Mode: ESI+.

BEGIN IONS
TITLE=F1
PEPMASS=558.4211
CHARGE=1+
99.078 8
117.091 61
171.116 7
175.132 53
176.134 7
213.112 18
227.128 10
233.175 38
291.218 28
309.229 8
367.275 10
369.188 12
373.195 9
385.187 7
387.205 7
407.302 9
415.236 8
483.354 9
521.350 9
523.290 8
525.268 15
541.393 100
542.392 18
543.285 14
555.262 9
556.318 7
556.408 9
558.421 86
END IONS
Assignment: Ion formula C27H60NO10+; adduct and structure open. tR 271 s.
Assigned peaks: 117.091: C6H13O2+; 171.116: C13H15+; 175.132: C9H19O3+; 213.112: C11H17O4+; 227.128: C12H19O4+; 233.175: C12H25O4+; 291.218: C18H29NO2+•; 483.354: C24H51O9+ (loss of C3H9NO); 541.393: C27H57O10+ (loss of NH3); 558.421: C27H60NO10+ (precursor)

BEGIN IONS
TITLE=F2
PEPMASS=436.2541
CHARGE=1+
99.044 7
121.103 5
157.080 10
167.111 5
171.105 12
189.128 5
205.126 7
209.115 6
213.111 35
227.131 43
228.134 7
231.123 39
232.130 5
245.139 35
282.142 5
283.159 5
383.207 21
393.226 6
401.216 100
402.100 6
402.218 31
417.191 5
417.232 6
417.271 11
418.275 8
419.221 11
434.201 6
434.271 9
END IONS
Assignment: Ion formula C20H38NO9+; adduct and structure open. tR 237 s.
Assigned peaks: 99.044: C5H7O2+; 171.105: C12H13N+•; 189.128: C13H17O+; 213.111: C11H17O4+; 227.131: C15H17NO+•; 231.123: C11H19O5+; 245.139: C12H21O5+; 383.207: C20H31O7+ (loss of 2 H2O + NH3); 401.216: C20H33O8+ (loss of H2O + NH3)

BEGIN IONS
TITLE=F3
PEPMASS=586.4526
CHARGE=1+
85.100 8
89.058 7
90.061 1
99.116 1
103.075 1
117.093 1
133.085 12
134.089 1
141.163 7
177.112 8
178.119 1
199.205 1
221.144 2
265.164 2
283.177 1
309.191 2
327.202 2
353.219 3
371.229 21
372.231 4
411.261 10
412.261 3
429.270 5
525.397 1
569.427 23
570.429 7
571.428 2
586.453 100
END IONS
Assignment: C29H64NO10+; most likely C29H60O10 as [M+NH4]+. No structure assigned. tR 362 s.
Chance of each structure for C29H60O10 [M+NH4]+: CCCCCCCCCCOCC(C)OCCOCCOCCOCCOCCOCCOCCOCCO (in silico), p=12%; something else, p=88%
Assigned peaks: 103.075: C5H11O2+; 133.085: C6H13O3+; 177.112: C8H17O4+; 199.205: C13H27O+; 265.164: C12H25O6+; 309.191: C14H29O7+; 327.202: C14H31O8+; 371.229: C16H35O9+; 429.270: C19H41O10+; 525.397: C27H57O9+ (loss of C2H7NO); 569.427: C29H61O10+ (loss of NH3); 586.453: C29H64NO10+ (precursor)

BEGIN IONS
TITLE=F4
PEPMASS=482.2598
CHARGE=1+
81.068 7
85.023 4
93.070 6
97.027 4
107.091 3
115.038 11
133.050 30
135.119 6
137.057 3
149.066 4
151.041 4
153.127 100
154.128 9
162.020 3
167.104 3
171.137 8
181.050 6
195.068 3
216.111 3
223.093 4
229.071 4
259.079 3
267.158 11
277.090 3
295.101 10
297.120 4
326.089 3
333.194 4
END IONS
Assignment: C21H40NO11+; most likely C21H36O11 as [M+NH4]+. No structure assigned. tR 166 s.
Assigned peaks: 93.070: C7H9+; 133.050: C5H9O4+; 153.127: C10H17O+; 171.137: C10H19O2+; 181.050: C9H9O4+; 229.071: C10H13O6+; 295.101: C11H19O9+

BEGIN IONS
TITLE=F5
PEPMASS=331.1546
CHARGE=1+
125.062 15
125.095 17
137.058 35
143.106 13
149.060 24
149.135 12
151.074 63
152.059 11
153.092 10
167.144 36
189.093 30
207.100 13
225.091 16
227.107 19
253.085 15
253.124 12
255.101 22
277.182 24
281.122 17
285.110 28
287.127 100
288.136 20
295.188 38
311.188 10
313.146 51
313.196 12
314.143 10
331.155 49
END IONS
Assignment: C19H23O5+; most likely C19H22O5 as [M+H]+. No structure assigned. tR 193 s.
Chance of each structure for C19H22O5 [M+H]+: Tetrahydrosappanone A Trimethyl Ether, COc1ccc2c(c1)OCC(Cc1ccc(OC)c(OC)c1)C2O, p=43%; something else, p=57%
Assigned peaks: 125.095: C8H13O+; 143.106: C8H15O2+; 149.060: C9H9O2+; 151.074: C9H11O2+; 167.144: C11H19O+; 225.091: C15H13O2+; 227.107: C15H15O2+; 253.085: C16H13O3+ (loss of C3H10O2); 255.101: C16H15O3+ (loss of C3H8O2); 287.127: C17H19O4+ (loss of C2H4O); 288.136: C17H20O4+•; 331.155: C19H23O5+ (precursor)

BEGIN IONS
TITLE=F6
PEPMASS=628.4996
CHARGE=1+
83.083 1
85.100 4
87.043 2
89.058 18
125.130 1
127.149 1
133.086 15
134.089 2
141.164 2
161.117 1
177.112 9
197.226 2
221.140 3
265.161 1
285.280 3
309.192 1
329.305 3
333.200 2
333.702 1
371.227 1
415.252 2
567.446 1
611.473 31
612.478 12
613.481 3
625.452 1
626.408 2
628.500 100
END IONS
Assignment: C32H70NO10+; most likely C32H66O10 as [M+NH4]+. No structure assigned. Likely class: Organooxygen compounds. tR 423 s.
Chance of each structure for C32H66O10 [M+NH4]+: CCCCCCCCCCCCCCOCCOCCOCCOCCOCCOCCOCCOCCOCCO, p=47%; something else, p=53%
Assigned peaks: 127.149: C9H19+; 133.086: C6H13O3+; 141.164: C10H21+; 177.112: C8H17O4+; 197.226: C14H29+; 329.305: C20H41O3+; 415.252: C18H39O10+; 567.446: C30H63O9+ (loss of C2H7NO); 611.473: C32H67O10+ (loss of NH3); 628.500: C32H70NO10+ (precursor)

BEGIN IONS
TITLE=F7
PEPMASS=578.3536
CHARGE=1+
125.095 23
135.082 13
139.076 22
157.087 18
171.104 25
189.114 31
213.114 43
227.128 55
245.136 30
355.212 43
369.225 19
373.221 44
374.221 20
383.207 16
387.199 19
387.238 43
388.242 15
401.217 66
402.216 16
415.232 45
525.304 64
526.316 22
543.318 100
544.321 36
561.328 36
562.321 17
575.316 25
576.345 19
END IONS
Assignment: Ion formula C28H52NO11+; adduct and structure open. tR 287 s.
Assigned peaks: 139.076: C8H11O2+; 171.104: C12H13N+•; 189.114: C12H15NO+•; 213.114: C14H15NO+•; 227.128: C12H19O4+; 355.212: C19H31O6+; 373.221: C19H33O7+; 387.199: C19H31O8+; 387.238: C20H35O7+; 401.217: C20H33O8+; 415.232: C21H35O8+; 525.304: C28H45O9+ (loss of 2 H2O + NH3); 543.318: C28H47O10+ (loss of H2O + NH3); 561.328: C28H49O11+ (loss of NH3); 562.321: C27H48NO11+ (loss of CH4)

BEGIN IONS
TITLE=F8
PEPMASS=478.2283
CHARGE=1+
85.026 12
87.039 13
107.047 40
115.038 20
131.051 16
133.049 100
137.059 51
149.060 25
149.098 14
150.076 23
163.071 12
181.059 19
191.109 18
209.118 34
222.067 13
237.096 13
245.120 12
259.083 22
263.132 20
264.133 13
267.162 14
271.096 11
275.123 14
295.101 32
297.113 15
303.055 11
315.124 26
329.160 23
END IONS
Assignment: Ion formula C21H36NO11+; adduct and structure open. tR 143 s.
Assigned peaks: 115.038: C5H7O3+; 133.049: C5H9O4+; 137.059: C8H9O2+; 149.060: C9H9O2+; 150.076: C5H12NO4+; 222.067: C15H10O2+•; 237.096: C9H17O7+; 245.120: C18H15N+•; 259.083: C14H13NO4+•; 267.162: C18H21NO+•; 295.101: C11H19O9+; 315.124: C18H19O5+; 329.160: C16H25O7+

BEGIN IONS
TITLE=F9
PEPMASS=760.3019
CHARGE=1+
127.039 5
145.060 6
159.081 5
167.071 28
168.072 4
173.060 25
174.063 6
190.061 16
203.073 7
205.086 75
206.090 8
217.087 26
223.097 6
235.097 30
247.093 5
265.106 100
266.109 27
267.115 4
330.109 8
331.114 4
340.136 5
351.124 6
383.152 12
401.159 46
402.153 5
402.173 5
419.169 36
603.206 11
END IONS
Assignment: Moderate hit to Eleutheroside E, COc1cc(C2OCC3C(c4cc(OC)c(OC5OC(CO)C(O)C(O)C5O)c(OC)c4)OCC23)cc(OC)c1OC1OC(CO)C(O)C(O)C1O; C34H46O18 as [M+NH4]+. The formula is firmer than the structure. tR 152 s.
Assigned peaks: 159.081: C11H11O+; 173.060: C11H9O2+; 205.086: C12H13O3+; 223.097: C12H15O4+; 235.097: C13H15O4+; 265.106: C14H17O5+; 383.152: C25H21NO3+•; 401.159: C22H25O7+; 419.169: C22H27O8+

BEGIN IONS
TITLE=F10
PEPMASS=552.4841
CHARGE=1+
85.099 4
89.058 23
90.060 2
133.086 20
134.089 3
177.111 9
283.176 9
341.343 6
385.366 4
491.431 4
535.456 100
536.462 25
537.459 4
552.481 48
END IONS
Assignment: C30H66NO7+; most likely C30H62O7 as [M+NH4]+. No structure assigned. Likely class: Organooxygen compounds. tR 500 s.
Chance of each structure for C30H62O7 [M+NH4]+: CCCCCCCCCCCCCCCCCCOCCOCCOCCOCCOCCOCCO, p=49%; something else, p=51%
Assigned peaks: 283.176: C12H27O7+; 535.456: C30H63O7+ (loss of NH3); 552.481: C30H66NO7+ (precursor)

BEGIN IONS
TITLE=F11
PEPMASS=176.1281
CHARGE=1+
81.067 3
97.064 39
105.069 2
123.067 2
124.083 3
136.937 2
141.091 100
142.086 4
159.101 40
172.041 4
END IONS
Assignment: C8H18NO3+; most likely C8H14O3 as [M+NH4]+. No structure assigned. tR 63 s.
Assigned peaks: 141.091: C8H13O2+ (loss of H2O + NH3); 159.101: C8H15O3+ (loss of NH3)

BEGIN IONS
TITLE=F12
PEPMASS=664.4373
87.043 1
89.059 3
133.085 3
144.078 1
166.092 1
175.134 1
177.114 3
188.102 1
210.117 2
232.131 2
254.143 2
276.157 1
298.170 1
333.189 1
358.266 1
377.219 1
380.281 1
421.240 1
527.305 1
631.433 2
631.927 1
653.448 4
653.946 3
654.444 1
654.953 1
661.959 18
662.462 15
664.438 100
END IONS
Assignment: Unknown. tR 479 s.

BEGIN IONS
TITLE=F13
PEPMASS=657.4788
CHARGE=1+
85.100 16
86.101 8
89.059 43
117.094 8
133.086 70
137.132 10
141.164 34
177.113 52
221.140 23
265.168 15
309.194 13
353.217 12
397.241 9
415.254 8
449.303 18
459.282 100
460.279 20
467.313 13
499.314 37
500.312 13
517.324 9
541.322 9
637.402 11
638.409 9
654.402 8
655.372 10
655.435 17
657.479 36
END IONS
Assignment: Ion formula C33H69O12+; adduct and structure open. This ion alone may not settle the call. tR 362 s.
Assigned peaks: 89.059: C4H9O2+; 133.086: C6H13O3+; 137.132: C10H17+; 141.164: C10H21+; 177.113: C8H17O4+; 353.217: C16H33O8+; 397.241: C18H37O9+; 415.254: C18H39O10+; 459.282: C20H43O11+; 657.479: C33H69O12+ (precursor)

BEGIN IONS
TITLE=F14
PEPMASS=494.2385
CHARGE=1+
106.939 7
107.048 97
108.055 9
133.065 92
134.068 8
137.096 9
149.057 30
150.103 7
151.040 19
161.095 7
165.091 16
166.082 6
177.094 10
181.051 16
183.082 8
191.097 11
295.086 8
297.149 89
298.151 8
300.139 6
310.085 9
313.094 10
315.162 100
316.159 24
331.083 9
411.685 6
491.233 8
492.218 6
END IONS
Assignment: Ion formula C25H36NO9+; adduct and structure open. Likely class: Diarylheptanoids. tR 183 s.
Assigned peaks: 107.048: C7H7O+; 133.065: C9H9O+; 137.096: C9H13O+; 151.040: C8H7O3+; 165.091: C10H13O2+; 181.051: C12H7NO+•; 297.149: C19H21O3+; 315.162: C22H21NO+•; 316.159: C11H26NO9+

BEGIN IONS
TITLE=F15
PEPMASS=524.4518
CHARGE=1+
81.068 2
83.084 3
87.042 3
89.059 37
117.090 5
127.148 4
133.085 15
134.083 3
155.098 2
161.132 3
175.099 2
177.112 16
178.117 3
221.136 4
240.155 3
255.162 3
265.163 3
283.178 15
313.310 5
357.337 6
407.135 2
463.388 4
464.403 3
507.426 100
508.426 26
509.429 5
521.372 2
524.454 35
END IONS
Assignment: C28H62NO7+; most likely C28H58O7 as [M+NH4]+. No structure assigned. tR 466 s.
Chance of each structure for C28H58O7 [M+NH4]+: CCCCCCCCCCCCCCCCOCCOCCOCCOCCOCCOCCO, p=52%; something else, p=48%
Assigned peaks: 117.090: C6H13O2+; 507.426: C28H59O7+ (loss of NH3); 524.454: C28H62NO7+ (precursor)

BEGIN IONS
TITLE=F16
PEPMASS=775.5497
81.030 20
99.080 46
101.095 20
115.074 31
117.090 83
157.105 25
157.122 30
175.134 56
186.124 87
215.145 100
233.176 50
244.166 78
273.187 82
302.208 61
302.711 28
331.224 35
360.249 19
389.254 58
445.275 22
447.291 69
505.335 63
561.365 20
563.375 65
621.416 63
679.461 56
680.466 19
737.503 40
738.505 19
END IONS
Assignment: No confident match or formula. tR 500 s.

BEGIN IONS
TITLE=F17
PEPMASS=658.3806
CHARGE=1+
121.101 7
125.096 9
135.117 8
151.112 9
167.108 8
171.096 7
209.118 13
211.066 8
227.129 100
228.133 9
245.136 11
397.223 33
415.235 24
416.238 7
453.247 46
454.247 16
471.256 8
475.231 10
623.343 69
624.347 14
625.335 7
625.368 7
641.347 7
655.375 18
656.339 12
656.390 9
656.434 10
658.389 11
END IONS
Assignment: Ion formula C33H56NO12+; adduct and structure open. tR 324 s.
Assigned peaks: 121.101: C9H13+; 125.096: C8H13O+; 135.117: C10H15+; 151.112: C10H15O+; 227.129: C15H17NO+•; 397.223: C21H33O7+; 453.247: C24H37O8+; 623.343: C33H51O11+ (loss of H2O + NH3)
